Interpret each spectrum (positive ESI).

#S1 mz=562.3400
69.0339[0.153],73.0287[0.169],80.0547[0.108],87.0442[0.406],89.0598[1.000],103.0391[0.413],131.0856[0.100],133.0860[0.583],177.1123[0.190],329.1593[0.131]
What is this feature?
Ion C24H52NO13+, likely [M+NH4]+ of C24H48O13; structure open. Likely class: Carboxylic acids and derivatives. RT = 2.5 min.
Structure candidates for C24H48O13 [M+NH4]+, most likely first: CCOC(=O)COCCOCCOCCOCCOCCOCCOCCOCCOCCOCCO (in silico), p=19%; COC(=O)CCOCCOCCOCCOCCOCCOCCOCCOCCOCCOCCO, p=3%; none of these, p=78%
Peak assignments: 177.1123 C8H17O4+; 133.0860 C6H13O3+; 131.0856 C10H11+; 103.0391 C4H7O3+; 89.0598 C4H9O2+; 87.0442 C4H7O2+; 73.0287 C3H5O2+; 69.0339 C4H5O+

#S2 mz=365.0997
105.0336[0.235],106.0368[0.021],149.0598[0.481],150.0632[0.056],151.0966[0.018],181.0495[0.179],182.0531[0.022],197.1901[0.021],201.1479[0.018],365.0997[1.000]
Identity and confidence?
Ion C19H18NaO6+, likely [M+Na]+ of C19H18O6; structure open. This ion alone may not settle the call. RT = 3.7 min.
Peak assignments: 365.0997 C19H18NaO6+ precursor; 181.0495 C9H9O4+ loss of C10H9NaO2; 149.0598 C9H9O2+; 105.0336 C7H5O+

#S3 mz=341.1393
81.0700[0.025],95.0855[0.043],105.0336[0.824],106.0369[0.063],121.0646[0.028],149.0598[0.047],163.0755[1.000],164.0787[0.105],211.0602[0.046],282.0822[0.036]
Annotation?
Composition C20H21O5+; not identified further. Likely class: Benzene and substituted derivatives. RT = 4.0 min.
Peak assignments: 211.0602 C10H11O5+ loss of C10H10; 163.0755 C10H11O2+ loss of C10H10O3; 149.0598 C9H9O2+ loss of C11H12O3; 105.0336 C7H5O+; 95.0855 C7H11+

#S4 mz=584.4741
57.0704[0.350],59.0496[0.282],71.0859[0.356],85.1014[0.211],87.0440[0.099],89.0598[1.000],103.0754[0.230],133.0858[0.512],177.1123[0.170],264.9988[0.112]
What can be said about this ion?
Ion C30H66NO9+, likely [M+NH4]+ of C30H62O9; structure open. Likely class: Organooxygen compounds. RT = 5.1 min.
Structure candidates for C30H62O9 [M+NH4]+, most likely first: CCCCCCCCCCCCCCOCCOCCOCCOCCOCCOCCOCCOCCO, p=50%; none of these, p=50%
Peak assignments: 177.1123 C8H17O4+; 133.0858 C6H13O3+; 103.0754 C5H11O2+; 89.0598 C4H9O2+; 87.0440 C4H7O2+; 85.1014 C6H13+; 71.0859 C5H11+; 59.0496 C3H7O+; 57.0704 C4H9+

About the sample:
Species: Homo sapiens
MS platform: Q Exactive
Run details: method: C18 reverse phase, positive ESI, Q Exactive; time: day 2; material: arm skin swab; extract: ethanol-water (9:1)
